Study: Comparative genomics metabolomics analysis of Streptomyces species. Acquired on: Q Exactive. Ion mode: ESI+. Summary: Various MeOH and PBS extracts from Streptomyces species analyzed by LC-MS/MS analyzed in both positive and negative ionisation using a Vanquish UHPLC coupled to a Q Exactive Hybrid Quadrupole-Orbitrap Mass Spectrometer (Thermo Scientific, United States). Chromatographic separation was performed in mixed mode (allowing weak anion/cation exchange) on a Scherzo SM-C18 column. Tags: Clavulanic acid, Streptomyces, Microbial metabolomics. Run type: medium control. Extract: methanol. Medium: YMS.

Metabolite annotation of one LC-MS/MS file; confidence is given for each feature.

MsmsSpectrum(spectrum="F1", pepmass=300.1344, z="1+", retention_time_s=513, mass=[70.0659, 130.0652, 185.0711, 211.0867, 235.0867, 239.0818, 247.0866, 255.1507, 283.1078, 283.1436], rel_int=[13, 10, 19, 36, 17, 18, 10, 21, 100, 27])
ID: Formula C16H17N3O3 ([M+H]+), rings plus double bonds: 10. No structure assigned.
Peak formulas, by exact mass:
  70.0659 C4H8N+
  130.0652 C9H8N+
  185.0711 C11H9N2O+
  211.0867 C13H11N2O+ loss of C3H7NO2
  235.0867 C15H11N2O+ loss of CH7NO2
  239.0818 C14H11N2O2+ loss of C2H7NO
  247.0866 C16H11N2O+ loss of 2 H2O + NH3
  283.1078 C16H15N2O3+ loss of NH3

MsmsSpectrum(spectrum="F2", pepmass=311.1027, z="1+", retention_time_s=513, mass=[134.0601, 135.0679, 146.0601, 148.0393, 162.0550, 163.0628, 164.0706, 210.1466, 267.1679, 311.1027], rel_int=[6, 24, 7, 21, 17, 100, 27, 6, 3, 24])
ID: Tentative composition C17H15N2O4+.
Peak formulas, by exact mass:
  134.0601 C8H8NO+
  135.0679 C8H9NO+•
  146.0601 C9H8NO+
  148.0393 C8H6NO2+
  162.0550 C9H8NO2+
  163.0628 C9H9NO2+•
  164.0706 C9H10NO2+
  311.1027 precursor

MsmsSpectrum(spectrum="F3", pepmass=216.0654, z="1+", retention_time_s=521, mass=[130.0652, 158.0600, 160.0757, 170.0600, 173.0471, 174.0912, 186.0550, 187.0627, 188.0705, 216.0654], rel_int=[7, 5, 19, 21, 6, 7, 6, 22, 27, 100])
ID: The ion is C12H10NO3+.
Peak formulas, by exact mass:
  130.0652 C9H8N+ loss of C3H2O3
  158.0600 C10H8NO+ loss of C2H2O2
  160.0757 C10H10NO+ loss of C2O2
  170.0600 C11H8NO+ loss of CH2O2
  173.0471 C10H7NO2+•
  186.0550 C11H8NO2+ loss of CH2O
  187.0627 C11H9NO2+•
  188.0705 C11H10NO2+ loss of CO
  216.0654 precursor

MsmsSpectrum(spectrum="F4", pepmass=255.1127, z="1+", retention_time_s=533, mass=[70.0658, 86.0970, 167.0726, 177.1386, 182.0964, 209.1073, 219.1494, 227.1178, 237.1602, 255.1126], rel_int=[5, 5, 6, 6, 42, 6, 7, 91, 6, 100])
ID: The ion is C15H15N2O2+.
Peak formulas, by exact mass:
  70.0658 C4H8N+
  182.0964 C13H12N+ loss of C2H3NO2
  209.1073 C14H13N2+ loss of CH2O2
  227.1178 C14H15N2O+ loss of CO
  255.1126 precursor

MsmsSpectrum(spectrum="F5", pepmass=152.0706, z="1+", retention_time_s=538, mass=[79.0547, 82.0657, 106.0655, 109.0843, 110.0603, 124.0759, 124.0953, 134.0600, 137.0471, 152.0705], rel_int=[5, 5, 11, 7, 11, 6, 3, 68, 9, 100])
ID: The ion is C8H10NO2+.
Peak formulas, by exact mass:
  79.0547 C6H7+ loss of C2H3NO2
  82.0657 C5H8N+ loss of C3H2O2
  106.0655 C7H8N+ loss of CH2O2
  110.0603 C6H8NO+ loss of C2H2O
  124.0759 C7H10NO+ loss of CO
  134.0600 C8H8NO+ loss of H2O
  137.0471 C7H7NO2+•
  152.0705 precursor

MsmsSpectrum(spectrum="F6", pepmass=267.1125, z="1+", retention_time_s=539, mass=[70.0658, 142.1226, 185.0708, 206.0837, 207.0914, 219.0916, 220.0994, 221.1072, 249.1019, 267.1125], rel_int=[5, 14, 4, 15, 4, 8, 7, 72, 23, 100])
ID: Tentative composition C16H15N2O2+. Another ion of the same compound would help confirm this.
Peak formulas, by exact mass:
  70.0658 C4H8N+
  185.0708 C11H9N2O+ loss of C5H6O
  206.0837 C14H10N2+•
  207.0914 C14H11N2+ loss of C2H4O2
  219.0916 C15H11N2+ loss of CH4O2
  221.1072 C15H13N2+ loss of CH2O2
  249.1019 C16H13N2O+ loss of H2O
  267.1125 precursor

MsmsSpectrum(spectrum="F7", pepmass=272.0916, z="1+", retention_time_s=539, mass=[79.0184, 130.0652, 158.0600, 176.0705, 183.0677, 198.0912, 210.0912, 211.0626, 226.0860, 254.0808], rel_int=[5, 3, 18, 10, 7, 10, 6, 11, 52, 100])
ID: Ion C15H14NO4+, likely [M+H]+ of C15H13NO4; structure open.
Peak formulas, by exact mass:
  79.0184 C5H3O+
  158.0600 C10H8NO+
  176.0705 C10H10NO2+ loss of C5H4O2
  198.0912 C13H12NO+ loss of C2H2O3
  210.0912 C14H12NO+ loss of CH2O3
  211.0626 C13H9NO2+•
  226.0860 C14H12NO2+ loss of CH2O2
  254.0808 C15H12NO3+ loss of H2O

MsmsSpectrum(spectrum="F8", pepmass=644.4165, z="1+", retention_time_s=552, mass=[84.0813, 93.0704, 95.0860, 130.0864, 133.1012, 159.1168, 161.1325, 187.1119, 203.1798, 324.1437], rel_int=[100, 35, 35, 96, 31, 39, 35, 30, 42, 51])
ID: The ion is C37H58NO8+.
Peak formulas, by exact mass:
  84.0813 C5H10N+
  93.0704 C7H9+
  95.0860 C7H11+
  130.0864 C6H12NO2+
  133.1012 C10H13+
  159.1168 C12H15+
  161.1325 C12H17+
  187.1119 C13H15O+
  203.1798 C15H23+
  324.1437 C16H22NO6+

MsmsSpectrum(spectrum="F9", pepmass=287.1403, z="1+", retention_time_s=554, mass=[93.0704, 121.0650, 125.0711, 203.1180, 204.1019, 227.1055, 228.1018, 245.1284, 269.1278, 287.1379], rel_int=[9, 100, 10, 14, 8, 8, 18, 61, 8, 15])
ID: The ion is C16H19N2O3+.
Peak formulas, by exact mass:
  93.0704 C7H9+
  121.0650 C8H9O+
  125.0711 C6H9N2O+
  203.1180 C12H15N2O+ loss of C4H4O2
  204.1019 C12H14NO2+ loss of C4H5NO
  228.1018 C14H14NO2+ loss of C2H5NO
  245.1284 C14H17N2O2+ loss of C2H2O
  287.1379 precursor

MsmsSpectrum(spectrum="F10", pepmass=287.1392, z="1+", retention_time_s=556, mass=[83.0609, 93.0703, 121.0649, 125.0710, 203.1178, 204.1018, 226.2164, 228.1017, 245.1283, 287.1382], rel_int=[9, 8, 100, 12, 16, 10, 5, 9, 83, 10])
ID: The ion is C16H19N2O3+.
Peak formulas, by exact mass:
  83.0609 C4H7N2+
  93.0703 C7H9+
  121.0649 C8H9O+
  125.0710 C6H9N2O+
  203.1178 C12H15N2O+ loss of C4H4O2
  204.1018 C12H14NO2+ loss of C4H5NO
  228.1017 C14H14NO2+ loss of C2H5NO
  245.1283 C14H17N2O2+ loss of C2H2O
  287.1382 precursor

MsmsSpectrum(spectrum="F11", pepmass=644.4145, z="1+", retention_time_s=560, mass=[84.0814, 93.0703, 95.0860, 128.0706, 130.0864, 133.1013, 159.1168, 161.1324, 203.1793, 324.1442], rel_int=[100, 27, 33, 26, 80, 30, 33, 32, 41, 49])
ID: The ion is C37H58NO8+.
Peak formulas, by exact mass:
  84.0814 C5H10N+
  93.0703 C7H9+
  95.0860 C7H11+
  128.0706 C6H10NO2+
  130.0864 C6H12NO2+
  133.1013 C10H13+
  159.1168 C12H15+
  161.1324 C12H17+
  203.1793 C15H23+
  324.1442 C16H22NO6+

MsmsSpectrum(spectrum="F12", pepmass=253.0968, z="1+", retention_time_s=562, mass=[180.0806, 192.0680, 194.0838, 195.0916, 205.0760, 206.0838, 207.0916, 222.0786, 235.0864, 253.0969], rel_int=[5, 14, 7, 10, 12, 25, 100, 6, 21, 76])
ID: Ion C15H13N2O2+, likely [M+H]+ of C15H12N2O2; structure open.
Peak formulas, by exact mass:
  180.0806 C13H10N+ loss of C2H3NO2
  192.0680 C13H8N2+•
  195.0916 C13H11N2+ loss of C2H2O2
  205.0760 C14H9N2+ loss of CH4O2
  206.0838 C14H10N2+•
  207.0916 C14H11N2+ loss of CH2O2
  235.0864 C15H11N2O+ loss of H2O
  253.0969 precursor

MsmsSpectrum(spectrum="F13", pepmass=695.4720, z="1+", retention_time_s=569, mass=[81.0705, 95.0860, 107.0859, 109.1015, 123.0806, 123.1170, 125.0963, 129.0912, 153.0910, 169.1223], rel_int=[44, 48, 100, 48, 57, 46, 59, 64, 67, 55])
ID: Tentative composition C39H67O10+.
Candidates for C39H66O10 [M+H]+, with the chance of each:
  6% CC1CC(C)C(O)(CO)OC1C1CC(C)C(C2(C)CCC(C3(C)CC(C)C4(OC(CC5CCC(C)C(C(C)C(=O)O)O5)CCC4C)O3)O2)O1
  5% COC1CC(CC2CCC(C)C(C(C)C(=O)O)O2)OC2(OC(C)(C3CCC(C)(C4OC(C5OC(O)C(C)CC5C)CC4C)O3)CC2C)C1C
  4% CC(=CC(C)C(=O)O)CCC(O)CC1CC(O)C(C)C2(O1)OC(C)(C1CCC(C)(C3OC(C4OC(CO)C(C)CC4C)CC3C)O1)CC2C
  85% none of these
Peak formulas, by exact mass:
  81.0705 C6H9+
  95.0860 C7H11+
  107.0859 C8H11+
  109.1015 C8H13+
  123.0806 C8H11O+
  123.1170 C9H15+
  125.0963 C8H13O+
  129.0912 C7H13O2+
  153.0910 C9H13O2+
  169.1223 C10H17O2+

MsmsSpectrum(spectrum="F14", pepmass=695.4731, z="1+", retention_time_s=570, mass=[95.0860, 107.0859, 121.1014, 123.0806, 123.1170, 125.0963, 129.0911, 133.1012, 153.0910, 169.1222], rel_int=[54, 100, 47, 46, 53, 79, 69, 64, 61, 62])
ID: Tentative composition C39H67O10+.
Candidates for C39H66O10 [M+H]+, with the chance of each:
  6% CC1CC(C)C(O)(CO)OC1C1CC(C)C(C2(C)CCC(C3(C)CC(C)C4(OC(CC5CCC(C)C(C(C)C(=O)O)O5)CCC4C)O3)O2)O1
  5% COC1CC(CC2CCC(C)C(C(C)C(=O)O)O2)OC2(OC(C)(C3CCC(C)(C4OC(C5OC(O)C(C)CC5C)CC4C)O3)CC2C)C1C
  4% CC(=CC(C)C(=O)O)CCC(O)CC1CC(O)C(C)C2(O1)OC(C)(C1CCC(C)(C3OC(C4OC(CO)C(C)CC4C)CC3C)O1)CC2C
  85% none of these
Peak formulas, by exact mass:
  95.0860 C7H11+
  107.0859 C8H11+
  121.1014 C9H13+
  123.0806 C8H11O+
  123.1170 C9H15+
  125.0963 C8H13O+
  129.0911 C7H13O2+
  133.1012 C10H13+
  153.0910 C9H13O2+
  169.1222 C10H17O2+

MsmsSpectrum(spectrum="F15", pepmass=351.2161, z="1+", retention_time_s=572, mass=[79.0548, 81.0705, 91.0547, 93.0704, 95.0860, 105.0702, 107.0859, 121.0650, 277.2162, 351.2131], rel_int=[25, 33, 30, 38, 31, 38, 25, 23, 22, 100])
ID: C20H30O5, [M+H]+: CC1C2=CC(=O)OC2(O)CC2C1C(O)CC1C(C)(CO)CCCC21C or an isomer (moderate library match). Could also be 4-acetyloxy-8-(3-oxo-2-pent-2-enylcyclopenten-1-yl)octanoic acid (CCC=CCC1=C(CCCCC(CCC(=O)O)OC(C)=O)CCC1=O).
Peak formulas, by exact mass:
  79.0548 C6H7+
  81.0705 C6H9+
  91.0547 C7H7+
  93.0704 C7H9+
  95.0860 C7H11+
  105.0702 C8H9+
  107.0859 C8H11+
  121.0650 C8H9O+
  351.2131 precursor

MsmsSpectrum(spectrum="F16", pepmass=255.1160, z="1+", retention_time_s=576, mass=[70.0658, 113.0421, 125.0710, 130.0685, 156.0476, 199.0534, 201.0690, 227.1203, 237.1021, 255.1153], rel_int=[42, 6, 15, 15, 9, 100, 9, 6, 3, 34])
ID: The ion is C12H19N2O2S+.
Peak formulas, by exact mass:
  70.0658 C4H8N+
  113.0421 C6H9S+
  125.0710 C6H9N2O+
  130.0685 C6H12NS+
  156.0476 C7H10NOS+ loss of C5H9NO
  199.0534 C8H11N2O2S+ loss of C4H8
  201.0690 C8H13N2O2S+ loss of C4H6
  255.1153 precursor

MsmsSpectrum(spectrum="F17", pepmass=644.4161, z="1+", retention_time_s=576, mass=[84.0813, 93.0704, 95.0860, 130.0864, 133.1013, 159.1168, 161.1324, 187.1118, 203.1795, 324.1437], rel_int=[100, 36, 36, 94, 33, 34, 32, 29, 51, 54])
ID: The ion is C37H58NO8+.
Peak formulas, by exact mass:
  84.0813 C5H10N+
  93.0704 C7H9+
  95.0860 C7H11+
  130.0864 C6H12NO2+
  133.1013 C10H13+
  159.1168 C12H15+
  161.1324 C12H17+
  187.1118 C13H15O+
  203.1795 C15H23+
  324.1437 C16H22NO6+

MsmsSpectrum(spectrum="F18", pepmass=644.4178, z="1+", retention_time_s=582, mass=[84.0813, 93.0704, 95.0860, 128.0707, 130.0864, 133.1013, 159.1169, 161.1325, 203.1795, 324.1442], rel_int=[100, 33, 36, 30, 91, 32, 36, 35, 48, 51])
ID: The ion is C37H58NO8+.
Peak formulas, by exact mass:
  84.0813 C5H10N+
  93.0704 C7H9+
  95.0860 C7H11+
  128.0707 C6H10NO2+
  130.0864 C6H12NO2+
  133.1013 C10H13+
  159.1169 C12H15+
  161.1325 C12H17+
  203.1795 C15H23+
  324.1442 C16H22NO6+

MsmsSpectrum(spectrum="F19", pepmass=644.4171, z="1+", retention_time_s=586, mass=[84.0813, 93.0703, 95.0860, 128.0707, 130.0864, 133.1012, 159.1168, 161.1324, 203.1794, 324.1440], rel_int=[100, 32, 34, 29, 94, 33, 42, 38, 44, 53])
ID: The ion is C37H58NO8+.
Peak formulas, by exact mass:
  84.0813 C5H10N+
  93.0703 C7H9+
  95.0860 C7H11+
  128.0707 C6H10NO2+
  130.0864 C6H12NO2+
  133.1012 C10H13+
  159.1168 C12H15+
  161.1324 C12H17+
  203.1794 C15H23+
  324.1440 C16H22NO6+

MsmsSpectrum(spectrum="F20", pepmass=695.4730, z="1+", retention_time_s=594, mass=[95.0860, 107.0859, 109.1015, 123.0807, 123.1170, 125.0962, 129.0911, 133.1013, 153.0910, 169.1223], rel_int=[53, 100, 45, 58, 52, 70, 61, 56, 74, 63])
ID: Formula C39H66O10 ([M+H]+), rings plus double bonds: 7. No structure assigned.
Peak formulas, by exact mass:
  95.0860 C7H11+
  107.0859 C8H11+
  109.1015 C8H13+
  123.0807 C8H11O+
  123.1170 C9H15+
  125.0962 C8H13O+
  129.0911 C7H13O2+
  133.1013 C10H13+
  153.0910 C9H13O2+
  169.1223 C10H17O2+

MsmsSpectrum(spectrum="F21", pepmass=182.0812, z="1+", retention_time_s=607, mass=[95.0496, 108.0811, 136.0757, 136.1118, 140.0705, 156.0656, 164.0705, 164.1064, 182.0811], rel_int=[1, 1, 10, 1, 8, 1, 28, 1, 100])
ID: Ion C9H12NO3+, likely [M+H]+ of C9H11NO3; structure open.
Candidates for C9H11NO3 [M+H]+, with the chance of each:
  13% Tyrosine, NC(Cc1ccc(O)cc1)C(=O)O
  87% none of these
Peak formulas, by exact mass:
  108.0811 C7H10N+ loss of C2H2O3
  136.0757 C8H10NO+ loss of CH2O2
  140.0705 C7H10NO2+ loss of C2H2O
  156.0656 C7H10NO3+ loss of C2H2
  164.0705 C9H10NO2+ loss of H2O
  182.0811 precursor

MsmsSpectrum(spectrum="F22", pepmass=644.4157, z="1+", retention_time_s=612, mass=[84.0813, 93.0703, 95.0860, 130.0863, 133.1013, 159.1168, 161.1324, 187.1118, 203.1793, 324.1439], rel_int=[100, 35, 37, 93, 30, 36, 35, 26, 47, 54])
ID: The ion is C37H58NO8+.
Peak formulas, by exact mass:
  84.0813 C5H10N+
  93.0703 C7H9+
  95.0860 C7H11+
  130.0863 C6H12NO2+
  133.1013 C10H13+
  159.1168 C12H15+
  161.1324 C12H17+
  187.1118 C13H15O+
  203.1793 C15H23+
  324.1439 C16H22NO6+

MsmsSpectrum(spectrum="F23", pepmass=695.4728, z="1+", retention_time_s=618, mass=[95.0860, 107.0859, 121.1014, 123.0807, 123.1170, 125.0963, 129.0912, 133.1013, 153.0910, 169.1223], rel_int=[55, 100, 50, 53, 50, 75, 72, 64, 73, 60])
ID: Level 4: C39H66O10 | [M+H]+.
Peak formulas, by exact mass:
  95.0860 C7H11+
  107.0859 C8H11+
  121.1014 C9H13+
  123.0807 C8H11O+
  123.1170 C9H15+
  125.0963 C8H13O+
  129.0912 C7H13O2+
  133.1013 C10H13+
  153.0910 C9H13O2+
  169.1223 C10H17O2+

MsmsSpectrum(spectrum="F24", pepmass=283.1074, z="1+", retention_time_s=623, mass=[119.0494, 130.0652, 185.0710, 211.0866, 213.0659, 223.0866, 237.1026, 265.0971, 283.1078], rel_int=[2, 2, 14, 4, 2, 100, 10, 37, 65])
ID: The ion is C16H15N2O3+.
Peak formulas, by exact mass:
  185.0710 C11H9N2O+ loss of C5H6O2
  211.0866 C13H11N2O+ loss of C3H4O2
  223.0866 C14H11N2O+ loss of C2H4O2
  237.1026 C15H13N2O+ loss of CH2O2
  265.0971 C16H13N2O2+ loss of H2O
  283.1078 precursor

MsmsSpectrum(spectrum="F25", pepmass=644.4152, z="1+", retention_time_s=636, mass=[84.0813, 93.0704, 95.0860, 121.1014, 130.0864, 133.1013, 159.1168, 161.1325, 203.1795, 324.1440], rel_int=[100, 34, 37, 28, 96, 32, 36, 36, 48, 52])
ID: The ion is C37H58NO8+.
Peak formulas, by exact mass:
  84.0813 C5H10N+
  93.0704 C7H9+
  95.0860 C7H11+
  121.1014 C9H13+
  130.0864 C6H12NO2+
  133.1013 C10H13+
  159.1168 C12H15+
  161.1325 C12H17+
  203.1795 C15H23+
  324.1440 C16H22NO6+

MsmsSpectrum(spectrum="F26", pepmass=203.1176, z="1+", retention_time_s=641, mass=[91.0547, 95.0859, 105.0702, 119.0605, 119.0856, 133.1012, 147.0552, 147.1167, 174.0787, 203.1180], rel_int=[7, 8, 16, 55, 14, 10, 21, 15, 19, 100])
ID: The ion is C12H15N2O+.
Peak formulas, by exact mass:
  91.0547 C7H7+
  95.0859 C7H11+
  105.0702 C8H9+ loss of C4H6N2O
  119.0605 C7H7N2+ loss of C5H8O
  119.0856 C9H11+ loss of C3H4N2O
  133.1012 C10H13+ loss of C2H2N2O
  147.0552 C8H7N2O+ loss of C4H8
  147.1167 C11H15+ loss of CN2O
  174.0787 C10H10N2O+•
  203.1180 precursor

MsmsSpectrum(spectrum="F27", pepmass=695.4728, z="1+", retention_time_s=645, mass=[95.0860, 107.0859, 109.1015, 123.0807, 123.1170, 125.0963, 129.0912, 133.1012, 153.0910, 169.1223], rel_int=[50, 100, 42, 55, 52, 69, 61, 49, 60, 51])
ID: Tentative composition C39H67O10+.
Candidates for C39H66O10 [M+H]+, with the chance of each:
  6% CC1CC(C)C(O)(CO)OC1C1CC(C)C(C2(C)CCC(C3(C)CC(C)C4(OC(CC5CCC(C)C(C(C)C(=O)O)O5)CCC4C)O3)O2)O1
  5% COC1CC(CC2CCC(C)C(C(C)C(=O)O)O2)OC2(OC(C)(C3CCC(C)(C4OC(C5OC(O)C(C)CC5C)CC4C)O3)CC2C)C1C
  4% CC(=CC(C)C(=O)O)CCC(O)CC1CC(O)C(C)C2(O1)OC(C)(C1CCC(C)(C3OC(C4OC(CO)C(C)CC4C)CC3C)O1)CC2C
  85% none of these
Peak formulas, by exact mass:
  95.0860 C7H11+
  107.0859 C8H11+
  109.1015 C8H13+
  123.0807 C8H11O+
  123.1170 C9H15+
  125.0963 C8H13O+
  129.0912 C7H13O2+
  133.1012 C10H13+
  153.0910 C9H13O2+
  169.1223 C10H17O2+

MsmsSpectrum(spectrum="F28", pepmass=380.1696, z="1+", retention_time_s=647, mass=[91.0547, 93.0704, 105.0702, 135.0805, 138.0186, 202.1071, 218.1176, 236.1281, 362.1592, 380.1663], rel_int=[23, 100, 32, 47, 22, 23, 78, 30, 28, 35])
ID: Ion C19H26NO7+, likely [M+H]+ of C19H25NO7; structure open.
Peak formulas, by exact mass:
  91.0547 C7H7+
  93.0704 C7H9+
  105.0702 C8H9+
  135.0805 C9H11O+
  138.0186 C6H4NO3+
  202.1071 C9H16NO4+
  218.1176 C13H16NO2+
  236.1281 C13H18NO3+

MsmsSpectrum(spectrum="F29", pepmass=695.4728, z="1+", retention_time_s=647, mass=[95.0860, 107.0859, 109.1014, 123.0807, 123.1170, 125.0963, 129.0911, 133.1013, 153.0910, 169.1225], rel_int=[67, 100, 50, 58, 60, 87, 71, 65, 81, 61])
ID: Tentative composition C39H67O10+.
Candidates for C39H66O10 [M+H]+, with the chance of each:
  6% CC1CC(C)C(O)(CO)OC1C1CC(C)C(C2(C)CCC(C3(C)CC(C)C4(OC(CC5CCC(C)C(C(C)C(=O)O)O5)CCC4C)O3)O2)O1
  5% COC1CC(CC2CCC(C)C(C(C)C(=O)O)O2)OC2(OC(C)(C3CCC(C)(C4OC(C5OC(O)C(C)CC5C)CC4C)O3)CC2C)C1C
  4% CC(=CC(C)C(=O)O)CCC(O)CC1CC(O)C(C)C2(O1)OC(C)(C1CCC(C)(C3OC(C4OC(CO)C(C)CC4C)CC3C)O1)CC2C
  85% none of these
Peak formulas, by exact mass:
  95.0860 C7H11+
  107.0859 C8H11+
  109.1014 C8H13+
  123.0807 C8H11O+
  123.1170 C9H15+
  125.0963 C8H13O+
  129.0911 C7H13O2+
  133.1013 C10H13+
  153.0910 C9H13O2+
  169.1225 C10H17O2+

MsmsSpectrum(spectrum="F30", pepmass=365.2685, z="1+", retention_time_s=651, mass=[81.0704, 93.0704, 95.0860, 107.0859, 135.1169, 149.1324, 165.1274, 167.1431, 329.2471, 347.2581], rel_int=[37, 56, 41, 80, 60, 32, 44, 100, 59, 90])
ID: Level 4: C22H36O4 | [M+H]+.
Peak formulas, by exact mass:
  81.0704 C6H9+
  93.0704 C7H9+
  95.0860 C7H11+
  107.0859 C8H11+
  135.1169 C10H15+
  149.1324 C11H17+
  165.1274 C11H17O+
  167.1431 C11H19O+
  329.2471 C22H33O2+ loss of 2 H2O
  347.2581 C22H35O3+ loss of H2O
